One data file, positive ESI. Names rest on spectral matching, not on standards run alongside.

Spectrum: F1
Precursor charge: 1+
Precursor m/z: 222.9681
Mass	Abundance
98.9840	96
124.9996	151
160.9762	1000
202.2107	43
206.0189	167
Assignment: Ion formula C4H10Cl2O4P+; adduct and structure open. Possibly formed in the source. Estimated probability 0.95. Retention 1292 s.

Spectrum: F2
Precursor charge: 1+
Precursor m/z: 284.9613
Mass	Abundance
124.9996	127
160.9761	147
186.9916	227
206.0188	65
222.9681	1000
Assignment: [M+H]+ of Tris(2-chloroethyl) phosphate (C6H12Cl3O4P); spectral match. O=P(OCCCl)(OCCCl)OCCCl. Compound class: Organic phosphoric acids and derivatives. Retention 1296 s.

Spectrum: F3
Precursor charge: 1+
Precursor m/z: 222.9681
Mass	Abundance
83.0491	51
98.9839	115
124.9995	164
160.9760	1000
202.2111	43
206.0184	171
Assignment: Ion formula C4H10Cl2O4P+; adduct and structure open. Possibly formed in the source. Estimated probability 0.95. Retention 1297 s.

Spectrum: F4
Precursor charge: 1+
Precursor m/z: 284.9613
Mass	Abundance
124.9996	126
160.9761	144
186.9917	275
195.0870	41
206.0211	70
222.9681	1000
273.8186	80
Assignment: Level 2: Tris(2-chloroethyl) phosphate | C6H12Cl3O4P | [M+H]+ | O=P(OCCCl)(OCCCl)OCCCl. Retention 1301 s.

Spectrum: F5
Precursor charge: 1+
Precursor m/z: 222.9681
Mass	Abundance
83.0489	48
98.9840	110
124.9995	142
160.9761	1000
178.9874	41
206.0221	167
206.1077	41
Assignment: Ion formula C4H10Cl2O4P+; adduct and structure open. Possibly formed in the source. Estimated probability 0.95. Retention 1302 s.

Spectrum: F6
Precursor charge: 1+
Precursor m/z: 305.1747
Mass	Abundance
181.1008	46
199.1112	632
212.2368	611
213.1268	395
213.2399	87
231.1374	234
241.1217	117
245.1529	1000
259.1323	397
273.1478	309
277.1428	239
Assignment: Ion formula C18H25O4+; adduct and structure open. Estimated probability 0.99. Retention 1322 s.
Peaks: 199.1112: C14H15O+ (C4H10O3 lost) | 213.1268: C15H17O+ (C3H8O3 lost) | 231.1374: C15H19O2+ (C3H6O2 lost) | 241.1217: C16H17O2+ (C2H8O2 lost) | 245.1529: C16H21O2+ (C2H4O2 lost) | 259.1323: C16H19O3+ (C2H6O lost) | 273.1478: C17H21O3+ (CH4O lost) | 277.1428: C16H21O4+ (C2H4 lost)

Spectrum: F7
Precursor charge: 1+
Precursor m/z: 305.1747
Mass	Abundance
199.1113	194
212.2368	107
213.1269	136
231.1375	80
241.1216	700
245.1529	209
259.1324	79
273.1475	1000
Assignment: Ion formula C18H25O4+; adduct and structure open. Estimated probability 1.00. Retention 1327 s.
Peaks: 199.1113: C14H15O+ (C4H10O3 lost) | 213.1269: C15H17O+ (C3H8O3 lost) | 231.1375: C15H19O2+ (C3H6O2 lost) | 241.1216: C16H17O2+ (C2H8O2 lost) | 245.1529: C16H21O2+ (C2H4O2 lost) | 259.1324: C16H19O3+ (C2H6O lost) | 273.1475: C17H21O3+ (CH4O lost)

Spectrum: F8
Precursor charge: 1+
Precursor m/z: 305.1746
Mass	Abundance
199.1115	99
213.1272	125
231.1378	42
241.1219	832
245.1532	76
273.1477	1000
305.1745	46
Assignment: Ion formula C18H25O4+; adduct and structure open. Estimated probability 1.00. Retention 1332 s.
Peaks: 199.1115: C14H15O+ (C4H10O3 lost) | 213.1272: C15H17O+ (C3H8O3 lost) | 231.1378: C15H19O2+ (C3H6O2 lost) | 241.1219: C16H17O2+ (C2H8O2 lost) | 245.1532: C16H21O2+ (C2H4O2 lost) | 273.1477: C17H21O3+ (CH4O lost) | 305.1745: C18H25O4+ precursor

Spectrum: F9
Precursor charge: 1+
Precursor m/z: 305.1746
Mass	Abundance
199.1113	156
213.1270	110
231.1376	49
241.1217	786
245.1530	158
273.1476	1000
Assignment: Ion formula C18H25O4+; adduct and structure open. Estimated probability 1.00. Retention 1343 s.
Peaks: 199.1113: C14H15O+ (C4H10O3 lost) | 213.1270: C15H17O+ (C3H8O3 lost) | 231.1376: C15H19O2+ (C3H6O2 lost) | 241.1217: C16H17O2+ (C2H8O2 lost) | 245.1530: C16H21O2+ (C2H4O2 lost) | 273.1476: C17H21O3+ (CH4O lost)

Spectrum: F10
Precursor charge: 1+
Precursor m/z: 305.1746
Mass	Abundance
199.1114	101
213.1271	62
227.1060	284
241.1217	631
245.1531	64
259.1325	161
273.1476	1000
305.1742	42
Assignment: Ion formula C18H25O4+; adduct and structure open. Estimated probability 1.00. Retention 1353 s.
Peaks: 199.1114: C14H15O+ (C4H10O3 lost) | 213.1271: C15H17O+ (C3H8O3 lost) | 227.1060: C15H15O2+ (C3H10O2 lost) | 241.1217: C16H17O2+ (C2H8O2 lost) | 245.1531: C16H21O2+ (C2H4O2 lost) | 259.1325: C16H19O3+ (C2H6O lost) | 273.1476: C17H21O3+ (CH4O lost) | 305.1742: C18H25O4+ precursor

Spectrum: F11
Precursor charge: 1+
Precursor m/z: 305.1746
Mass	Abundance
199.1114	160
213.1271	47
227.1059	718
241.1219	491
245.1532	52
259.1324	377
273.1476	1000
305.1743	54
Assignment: Ion formula C18H25O4+; adduct and structure open. Estimated probability 1.00. Retention 1358 s.
Peaks: 199.1114: C14H15O+ (C4H10O3 lost) | 213.1271: C15H17O+ (C3H8O3 lost) | 227.1059: C15H15O2+ (C3H10O2 lost) | 241.1219: C16H17O2+ (C2H8O2 lost) | 245.1532: C16H21O2+ (C2H4O2 lost) | 259.1324: C16H19O3+ (C2H6O lost) | 273.1476: C17H21O3+ (CH4O lost) | 305.1743: C18H25O4+ precursor

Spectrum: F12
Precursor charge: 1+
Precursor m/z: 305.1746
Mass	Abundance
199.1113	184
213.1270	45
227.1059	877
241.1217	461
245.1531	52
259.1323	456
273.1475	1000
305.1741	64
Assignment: Ion formula C18H25O4+; adduct and structure open. Estimated probability 1.00. Retention 1363 s.
Peaks: 199.1113: C14H15O+ (C4H10O3 lost) | 213.1270: C15H17O+ (C3H8O3 lost) | 227.1059: C15H15O2+ (C3H10O2 lost) | 241.1217: C16H17O2+ (C2H8O2 lost) | 245.1531: C16H21O2+ (C2H4O2 lost) | 259.1323: C16H19O3+ (C2H6O lost) | 273.1475: C17H21O3+ (CH4O lost) | 305.1741: C18H25O4+ precursor

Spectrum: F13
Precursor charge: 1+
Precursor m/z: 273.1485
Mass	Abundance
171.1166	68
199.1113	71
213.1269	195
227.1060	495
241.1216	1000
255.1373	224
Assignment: Tentative composition C17H21O3+. Estimated probability 0.75. Retention 1376 s.
Peaks: 171.1166: C13H15+ (C4H6O3 lost) | 199.1113: C14H15O+ (C3H6O2 lost) | 213.1269: C15H17O+ (C2H4O2 lost) | 227.1060: C15H15O2+ (C2H6O lost) | 241.1216: C16H17O2+ (CH4O lost) | 255.1373: C17H19O2+ (H2O lost)

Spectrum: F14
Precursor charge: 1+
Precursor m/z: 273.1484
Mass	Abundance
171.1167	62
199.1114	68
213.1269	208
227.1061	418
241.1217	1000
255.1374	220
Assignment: Tentative composition C17H21O3+. Estimated probability 0.75. Retention 1379 s.
Peaks: 171.1167: C13H15+ (C4H6O3 lost) | 199.1114: C14H15O+ (C3H6O2 lost) | 213.1269: C15H17O+ (C2H4O2 lost) | 227.1061: C15H15O2+ (C2H6O lost) | 241.1217: C16H17O2+ (CH4O lost) | 255.1374: C17H19O2+ (H2O lost)

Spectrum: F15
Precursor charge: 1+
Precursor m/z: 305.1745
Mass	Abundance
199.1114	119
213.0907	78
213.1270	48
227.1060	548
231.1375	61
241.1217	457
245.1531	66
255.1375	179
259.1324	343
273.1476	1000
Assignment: Ion formula C18H25O4+; adduct and structure open. Estimated probability 1.00. Retention 1381 s.
Peaks: 199.1114: C14H15O+ (C4H10O3 lost) | 213.1270: C15H17O+ (C3H8O3 lost) | 227.1060: C15H15O2+ (C3H10O2 lost) | 231.1375: C15H19O2+ (C3H6O2 lost) | 241.1217: C16H17O2+ (C2H8O2 lost) | 245.1531: C16H21O2+ (C2H4O2 lost) | 255.1375: C17H19O2+ (CH6O2 lost) | 259.1324: C16H19O3+ (C2H6O lost) | 273.1476: C17H21O3+ (CH4O lost)

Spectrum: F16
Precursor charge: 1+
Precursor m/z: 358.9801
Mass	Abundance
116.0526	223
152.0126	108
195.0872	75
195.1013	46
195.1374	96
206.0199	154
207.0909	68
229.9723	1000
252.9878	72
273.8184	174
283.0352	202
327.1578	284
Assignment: Unassigned. Retention 1389 s.

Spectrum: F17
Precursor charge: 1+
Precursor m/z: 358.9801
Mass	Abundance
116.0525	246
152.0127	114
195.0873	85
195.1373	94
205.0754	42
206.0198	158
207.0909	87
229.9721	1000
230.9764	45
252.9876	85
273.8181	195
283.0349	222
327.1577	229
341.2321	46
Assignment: Unknown. Retention 1394 s.

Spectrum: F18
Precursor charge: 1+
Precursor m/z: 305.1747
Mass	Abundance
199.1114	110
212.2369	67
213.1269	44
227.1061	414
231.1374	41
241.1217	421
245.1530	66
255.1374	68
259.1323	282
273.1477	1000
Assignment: Ion formula C18H25O4+; adduct and structure open. Estimated probability 1.00. Retention 1400 s.
Peaks: 199.1114: C14H15O+ (C4H10O3 lost) | 213.1269: C15H17O+ (C3H8O3 lost) | 227.1061: C15H15O2+ (C3H10O2 lost) | 231.1374: C15H19O2+ (C3H6O2 lost) | 241.1217: C16H17O2+ (C2H8O2 lost) | 245.1530: C16H21O2+ (C2H4O2 lost) | 255.1374: C17H19O2+ (CH6O2 lost) | 259.1323: C16H19O3+ (C2H6O lost) | 273.1477: C17H21O3+ (CH4O lost)

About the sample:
Instrument: LTQ Orbitrap
Run type: blank
Dataset: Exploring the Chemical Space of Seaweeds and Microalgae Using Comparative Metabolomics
